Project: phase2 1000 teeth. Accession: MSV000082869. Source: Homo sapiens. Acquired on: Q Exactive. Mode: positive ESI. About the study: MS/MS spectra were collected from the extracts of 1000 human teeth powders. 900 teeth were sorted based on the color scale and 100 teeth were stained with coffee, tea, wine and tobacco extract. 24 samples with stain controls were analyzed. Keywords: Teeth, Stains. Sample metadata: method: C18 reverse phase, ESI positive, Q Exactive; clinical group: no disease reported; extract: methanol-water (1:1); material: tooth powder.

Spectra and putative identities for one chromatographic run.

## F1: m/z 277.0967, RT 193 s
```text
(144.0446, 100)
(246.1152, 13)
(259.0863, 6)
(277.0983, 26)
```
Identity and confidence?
Ion formula probably C17H13N2O2+.
Assigned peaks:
  144.0446 C9H6NO+
  259.0863 C17H11N2O+ (loss of H2O)
  277.0983 C17H13N2O2+ (precursor)
Structure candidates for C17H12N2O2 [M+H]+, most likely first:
  (5-hydroxy-1H-indol-2-yl)-(1H-indol-2-yl)methanone, O=C(c1cc2ccccc2[nH]1)c1cc2cc(O)ccc2[nH]1 (17%)
  none of these (83%)

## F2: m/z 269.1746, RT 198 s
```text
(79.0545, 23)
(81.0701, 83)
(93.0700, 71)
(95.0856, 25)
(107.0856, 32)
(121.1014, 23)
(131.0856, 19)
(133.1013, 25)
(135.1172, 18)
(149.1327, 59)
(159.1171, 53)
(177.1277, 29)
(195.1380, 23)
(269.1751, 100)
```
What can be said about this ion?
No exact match. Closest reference: 1,4-dioxacyclohexadecane-5,16-dione, O=C1CCCCCCCCCCC(=O)OCCO1 ([M+H]+ 257.1747), shifted by +12.0000 (+C). That gives C15H24O4 ([M+H]+). The link is tentative.
Assigned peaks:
  79.0545 C6H7+
  81.0701 C6H9+
  93.0700 C7H9+
  95.0856 C7H11+
  107.0856 C8H11+
  121.1014 C9H13+
  131.0856 C10H11+
  133.1013 C10H13+
  135.1172 C10H15+
  149.1327 C11H17+
  159.1171 C12H15+
  177.1277 C12H17O+ (loss of C3H8O3)
  195.1380 C12H19O2+ (loss of C3H6O2)
  269.1751 C15H25O4+ (precursor)

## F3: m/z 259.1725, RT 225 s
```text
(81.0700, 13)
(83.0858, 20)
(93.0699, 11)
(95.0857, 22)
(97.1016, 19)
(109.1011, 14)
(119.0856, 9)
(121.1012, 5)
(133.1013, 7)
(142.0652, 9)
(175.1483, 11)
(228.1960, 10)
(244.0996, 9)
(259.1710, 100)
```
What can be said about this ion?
Composition C14H27O2S+; not identified further.
Assigned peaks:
  81.0700 C6H9+
  83.0858 C6H11+
  93.0699 C7H9+
  95.0857 C7H11+
  97.1016 C7H13+
  109.1011 C8H13+
  119.0856 C9H11+
  121.1012 C9H13+
  133.1013 C10H13+
  175.1483 C13H19+ (loss of CH8O2S)
  259.1710 C14H27O2S+ (precursor)

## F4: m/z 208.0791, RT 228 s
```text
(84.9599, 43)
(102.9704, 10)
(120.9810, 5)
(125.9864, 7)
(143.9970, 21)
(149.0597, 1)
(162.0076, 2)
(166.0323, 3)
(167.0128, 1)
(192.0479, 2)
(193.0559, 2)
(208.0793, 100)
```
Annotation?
Unknown.

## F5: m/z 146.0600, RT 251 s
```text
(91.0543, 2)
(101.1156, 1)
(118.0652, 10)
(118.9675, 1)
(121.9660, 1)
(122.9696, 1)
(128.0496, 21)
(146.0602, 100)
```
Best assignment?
Composition C9H8NO+; not identified further.
Assigned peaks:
  91.0543 C7H7+ (loss of C2HNO)
  118.0652 C8H8N+ (loss of CO)
  128.0496 C9H6N+ (loss of H2O)
  146.0602 C9H8NO+ (precursor)

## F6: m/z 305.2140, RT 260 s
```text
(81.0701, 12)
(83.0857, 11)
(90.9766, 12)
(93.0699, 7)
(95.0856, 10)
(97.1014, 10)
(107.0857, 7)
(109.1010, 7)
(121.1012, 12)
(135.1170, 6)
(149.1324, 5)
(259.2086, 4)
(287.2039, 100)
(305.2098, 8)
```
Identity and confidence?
C16H33O3S+; most likely C16H32O3S as [M+H]+. No structure assigned.
Assigned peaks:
  81.0701 C6H9+
  83.0857 C6H11+
  93.0699 C7H9+
  95.0856 C7H11+
  97.1014 C7H13+
  107.0857 C8H11+
  109.1010 C8H13+
  121.1012 C9H13+
  135.1170 C10H15+
  149.1324 C11H17+
  259.2086 C15H31OS+ (loss of CH2O2)
  287.2039 C16H31O2S+ (loss of H2O)

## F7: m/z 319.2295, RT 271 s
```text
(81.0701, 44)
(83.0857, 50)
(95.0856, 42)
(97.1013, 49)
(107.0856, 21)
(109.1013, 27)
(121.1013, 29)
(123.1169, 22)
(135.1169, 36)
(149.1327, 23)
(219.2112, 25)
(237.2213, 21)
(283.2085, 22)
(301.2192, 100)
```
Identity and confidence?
Level 4: C17H34O3S | [M+H]+.
Assigned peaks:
  81.0701 C6H9+
  83.0857 C6H11+
  95.0856 C7H11+
  97.1013 C7H13+
  107.0856 C8H11+
  109.1013 C8H13+
  121.1013 C9H13+
  123.1169 C9H15+
  135.1169 C10H15+
  149.1327 C11H17+
  219.2112 C16H27+
  237.2213 C16H29O+ (loss of CH6O2S)
  283.2085 C17H31OS+ (loss of 2 H2O)
  301.2192 C17H33O2S+ (loss of H2O)

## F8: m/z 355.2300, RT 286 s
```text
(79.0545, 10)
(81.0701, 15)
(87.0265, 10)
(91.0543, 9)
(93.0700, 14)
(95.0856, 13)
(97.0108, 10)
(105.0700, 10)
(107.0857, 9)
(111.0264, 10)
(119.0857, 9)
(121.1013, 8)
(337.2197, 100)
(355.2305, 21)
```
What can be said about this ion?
Composition C20H35O3S+; not identified further.
Assigned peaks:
  79.0545 C6H7+
  81.0701 C6H9+
  87.0265 C4H7S+
  91.0543 C7H7+
  93.0700 C7H9+
  95.0856 C7H11+
  97.0108 C5H5S+
  105.0700 C8H9+
  107.0857 C8H11+
  111.0264 C6H7S+
  119.0857 C9H11+
  121.1013 C9H13+
  337.2197 C20H33O2S+ (loss of H2O)
  355.2305 C20H35O3S+ (precursor)

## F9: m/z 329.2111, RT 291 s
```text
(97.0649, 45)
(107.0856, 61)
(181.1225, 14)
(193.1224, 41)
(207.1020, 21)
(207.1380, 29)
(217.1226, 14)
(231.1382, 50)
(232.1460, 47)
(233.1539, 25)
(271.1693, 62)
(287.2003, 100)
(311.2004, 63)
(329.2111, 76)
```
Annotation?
Composition C21H29O3+; not identified further.
Assigned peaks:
  97.0649 C6H9O+
  107.0856 C8H11+
  181.1225 C11H17O2+
  193.1224 C12H17O2+
  207.1020 C12H15O3+
  207.1380 C13H19O2+
  217.1226 C14H17O2+
  231.1382 C15H19O2+ (loss of C6H10O)
  232.1460 C15H20O2+•
  233.1539 C15H21O2+ (loss of C6H8O)
  271.1693 C18H23O2+ (loss of C3H6O)
  287.2003 C19H27O2+ (loss of C2H2O)
  311.2004 C21H27O2+ (loss of H2O)
  329.2111 C21H29O3+ (precursor)

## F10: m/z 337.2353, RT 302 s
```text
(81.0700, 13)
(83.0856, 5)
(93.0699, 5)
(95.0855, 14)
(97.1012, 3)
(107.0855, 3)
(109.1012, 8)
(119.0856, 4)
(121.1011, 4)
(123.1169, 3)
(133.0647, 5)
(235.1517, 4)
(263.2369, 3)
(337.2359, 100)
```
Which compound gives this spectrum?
C18H34NaO4+; most likely C18H34O4 as [M+Na]+. No structure assigned. This ion alone may not settle the call.
Assigned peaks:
  81.0700 C6H9+
  83.0856 C6H11+
  93.0699 C7H9+
  95.0855 C7H11+
  97.1012 C7H13+
  107.0855 C8H11+
  109.1012 C8H13+
  119.0856 C9H11+
  121.1011 C9H13+
  123.1169 C9H15+
  133.0647 C9H9O+
  263.2369 C18H31O+ (loss of H3NaO3)
  337.2359 C18H34NaO4+ (precursor)

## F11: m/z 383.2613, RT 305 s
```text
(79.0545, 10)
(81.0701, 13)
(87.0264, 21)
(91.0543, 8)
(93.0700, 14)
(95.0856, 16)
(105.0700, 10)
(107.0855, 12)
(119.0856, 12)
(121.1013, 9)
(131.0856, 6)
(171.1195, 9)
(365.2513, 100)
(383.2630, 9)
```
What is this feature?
Composition C22H39O3S+; not identified further.
Assigned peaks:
  79.0545 C6H7+
  81.0701 C6H9+
  87.0264 C4H7S+
  91.0543 C7H7+
  93.0700 C7H9+
  95.0856 C7H11+
  105.0700 C8H9+
  107.0855 C8H11+
  119.0856 C9H11+
  121.1013 C9H13+
  131.0856 C10H11+
  171.1195 C10H19S+
  365.2513 C22H37O2S+ (loss of H2O)
  383.2630 C22H39O3S+ (precursor)

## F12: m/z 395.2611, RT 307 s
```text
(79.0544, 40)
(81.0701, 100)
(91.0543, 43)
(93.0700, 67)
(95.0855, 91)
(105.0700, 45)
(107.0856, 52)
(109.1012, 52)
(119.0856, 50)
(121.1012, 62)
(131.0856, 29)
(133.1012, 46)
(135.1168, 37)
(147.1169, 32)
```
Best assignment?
Ion formula probably C23H39O3S+.
Assigned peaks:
  79.0544 C6H7+
  81.0701 C6H9+
  91.0543 C7H7+
  93.0700 C7H9+
  95.0855 C7H11+
  105.0700 C8H9+
  107.0856 C8H11+
  109.1012 C8H13+
  119.0856 C9H11+
  121.1012 C9H13+
  131.0856 C10H11+
  133.1012 C10H13+
  135.1168 C10H15+
  147.1169 C11H15+

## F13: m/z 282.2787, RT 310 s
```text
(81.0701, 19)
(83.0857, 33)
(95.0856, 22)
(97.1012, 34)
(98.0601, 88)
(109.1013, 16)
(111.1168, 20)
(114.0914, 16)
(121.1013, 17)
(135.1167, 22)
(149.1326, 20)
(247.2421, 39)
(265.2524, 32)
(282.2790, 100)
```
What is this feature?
Composition C18H36NO+; not identified further. Class: Fatty Acyls.
Assigned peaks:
  81.0701 C6H9+
  83.0857 C6H11+
  95.0856 C7H11+
  97.1012 C7H13+
  98.0601 C5H8NO+
  109.1013 C8H13+
  111.1168 C8H15+
  114.0914 C6H12NO+
  121.1013 C9H13+
  135.1167 C10H15+
  149.1326 C11H17+
  247.2421 C18H31+ (loss of H2O + NH3)
  265.2524 C18H33O+ (loss of NH3)
  282.2790 C18H36NO+ (precursor)

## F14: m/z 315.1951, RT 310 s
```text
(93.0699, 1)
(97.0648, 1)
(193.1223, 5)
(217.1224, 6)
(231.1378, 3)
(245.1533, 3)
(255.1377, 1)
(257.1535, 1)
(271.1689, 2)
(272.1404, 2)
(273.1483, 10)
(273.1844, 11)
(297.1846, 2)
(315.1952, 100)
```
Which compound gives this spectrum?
Composition C20H27O3+; not identified further.
Assigned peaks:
  93.0699 C7H9+
  97.0648 C6H9O+
  193.1223 C12H17O2+
  217.1224 C14H17O2+ (loss of C6H10O)
  231.1378 C15H19O2+ (loss of C5H8O)
  245.1533 C16H21O2+ (loss of C4H6O)
  255.1377 C17H19O2+ (loss of C3H8O)
  257.1535 C17H21O2+ (loss of C3H6O)
  271.1689 C18H23O2+ (loss of C2H4O)
  272.1404 C17H20O3+•
  273.1483 C17H21O3+ (loss of C3H6)
  273.1844 C18H25O2+ (loss of C2H2O)
  297.1846 C20H25O2+ (loss of H2O)
  315.1952 C20H27O3+ (precursor)

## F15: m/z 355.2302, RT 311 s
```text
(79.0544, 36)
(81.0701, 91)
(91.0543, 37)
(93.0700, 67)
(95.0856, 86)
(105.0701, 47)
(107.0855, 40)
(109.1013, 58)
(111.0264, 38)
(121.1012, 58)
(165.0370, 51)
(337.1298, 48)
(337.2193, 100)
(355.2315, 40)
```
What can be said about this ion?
Composition C20H35O3S+; not identified further.
Assigned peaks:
  79.0544 C6H7+
  81.0701 C6H9+
  91.0543 C7H7+
  93.0700 C7H9+
  95.0856 C7H11+
  105.0701 C8H9+
  107.0855 C8H11+
  109.1013 C8H13+
  111.0264 C6H7S+
  121.1012 C9H13+
  165.0370 C9H9OS+
  337.2193 C20H33O2S+ (loss of H2O)
  355.2315 C20H35O3S+ (precursor)

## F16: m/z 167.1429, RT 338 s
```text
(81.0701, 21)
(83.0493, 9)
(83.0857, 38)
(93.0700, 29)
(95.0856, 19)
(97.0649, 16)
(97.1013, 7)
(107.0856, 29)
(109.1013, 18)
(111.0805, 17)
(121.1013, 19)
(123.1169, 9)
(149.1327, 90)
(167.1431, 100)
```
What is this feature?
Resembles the [M+H-2H2O]+ spectrum of 10-Hydroxydecanoic acid (O=C(O)CCCCCCCCCO, m/z 153.1274); the precursor differs by +CH2. That gives C11H19O+. Likely change: one more CH2 (methylated form or homolog). The scaffold is a hypothesis.
Assigned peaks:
  81.0701 C6H9+ (loss of C5H10O)
  83.0493 C5H7O+ (loss of C6H12)
  83.0857 C6H11+ (loss of C5H8O)
  93.0700 C7H9+ (loss of C4H10O)
  95.0856 C7H11+ (loss of C4H8O)
  97.0649 C6H9O+ (loss of C5H10)
  97.1013 C7H13+ (loss of C4H6O)
  107.0856 C8H11+ (loss of C3H8O)
  109.1013 C8H13+ (loss of C3H6O)
  111.0805 C7H11O+ (loss of C4H8)
  121.1013 C9H13+ (loss of C2H6O)
  123.1169 C9H15+ (loss of C2H4O)
  149.1327 C11H17+ (loss of H2O)
  167.1431 C11H19O+ (precursor)

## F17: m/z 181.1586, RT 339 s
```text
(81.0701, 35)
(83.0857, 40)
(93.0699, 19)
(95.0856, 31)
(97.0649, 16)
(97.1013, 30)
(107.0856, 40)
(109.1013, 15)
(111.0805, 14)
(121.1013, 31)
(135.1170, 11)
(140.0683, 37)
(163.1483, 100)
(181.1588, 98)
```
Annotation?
Composition C12H21O+; not identified further.
Assigned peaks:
  81.0701 C6H9+
  83.0857 C6H11+ (loss of C6H10O)
  93.0699 C7H9+ (loss of C5H12O)
  95.0856 C7H11+ (loss of C5H10O)
  97.0649 C6H9O+ (loss of C6H12)
  97.1013 C7H13+ (loss of C5H8O)
  107.0856 C8H11+ (loss of C4H10O)
  109.1013 C8H13+ (loss of C4H8O)
  111.0805 C7H11O+ (loss of C5H10)
  121.1013 C9H13+ (loss of C3H8O)
  135.1170 C10H15+ (loss of C2H6O)
  163.1483 C12H19+ (loss of H2O)
  181.1588 C12H21O+ (precursor)

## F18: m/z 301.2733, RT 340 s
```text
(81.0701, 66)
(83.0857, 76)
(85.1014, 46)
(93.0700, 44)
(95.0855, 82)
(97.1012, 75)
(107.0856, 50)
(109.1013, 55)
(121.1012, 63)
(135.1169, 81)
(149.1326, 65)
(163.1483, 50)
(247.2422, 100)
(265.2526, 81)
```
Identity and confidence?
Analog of 16-hydroxypalmitic acid (O=C(O)CCCCCCCCCCCCCCCO); mass difference +28.0313, +C2H4. So [M+H]+ of C18H36O3. Likely change: C2H4 more (chain two carbons longer, or two methyls). The scaffold is a hypothesis.
Assigned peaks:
  81.0701 C6H9+
  83.0857 C6H11+
  85.1014 C6H13+
  93.0700 C7H9+
  95.0855 C7H11+
  97.1012 C7H13+
  107.0856 C8H11+
  109.1013 C8H13+
  121.1012 C9H13+
  135.1169 C10H15+
  149.1326 C11H17+
  163.1483 C12H19+
  247.2422 C18H31+ (loss of 3 H2O)
  265.2526 C18H33O+ (loss of 2 H2O)

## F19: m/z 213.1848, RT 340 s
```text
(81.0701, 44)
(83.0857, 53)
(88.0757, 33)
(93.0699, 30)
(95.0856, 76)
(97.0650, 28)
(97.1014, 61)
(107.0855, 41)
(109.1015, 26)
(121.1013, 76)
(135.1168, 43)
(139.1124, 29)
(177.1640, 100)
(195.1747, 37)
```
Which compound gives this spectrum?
Neutral formula C13H24O2 ([M+H]+); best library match delta-Tridecalactone, SMILES CCCCCCCCC1CCCC(=O)O1. Stereochemistry is not determined. Class: Organoheterocyclic compounds / Lactones.
Assigned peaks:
  81.0701 C6H9+
  83.0857 C6H11+
  93.0699 C7H9+
  95.0856 C7H11+
  97.1014 C7H13+
  107.0855 C8H11+
  109.1015 C8H13+
  135.1168 C10H15+ (loss of C3H10O2)
  139.1124 C9H15O+ (loss of C4H10O)
  177.1640 C13H21+ (loss of 2 H2O)
  195.1747 C13H23O+ (loss of H2O)

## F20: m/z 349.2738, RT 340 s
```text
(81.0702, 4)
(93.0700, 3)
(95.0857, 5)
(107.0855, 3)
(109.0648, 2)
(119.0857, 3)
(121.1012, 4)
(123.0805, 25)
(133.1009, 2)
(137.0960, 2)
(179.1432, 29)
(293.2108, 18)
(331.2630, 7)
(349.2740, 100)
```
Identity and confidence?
C22H37O3+; most likely C22H36O3 as [M+H]+. No structure assigned.
Assigned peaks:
  81.0702 C6H9+
  93.0700 C7H9+
  95.0857 C7H11+
  107.0855 C8H11+
  109.0648 C7H9O+
  119.0857 C9H11+
  121.1012 C9H13+
  123.0805 C8H11O+
  133.1009 C10H13+
  137.0960 C9H13O+
  179.1432 C12H19O+
  293.2108 C18H29O3+ (loss of C4H8)
  331.2630 C22H35O2+ (loss of H2O)
  349.2740 C22H37O3+ (precursor)
Structure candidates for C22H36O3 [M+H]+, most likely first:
  12,15-Epoxy-13,14-dimethyleicosa-10,12,14-trienoic acid, CCCCCc1oc(C=CCCCCCCCCC(=O)O)c(C)c1C (34%)
  none of these (66%)
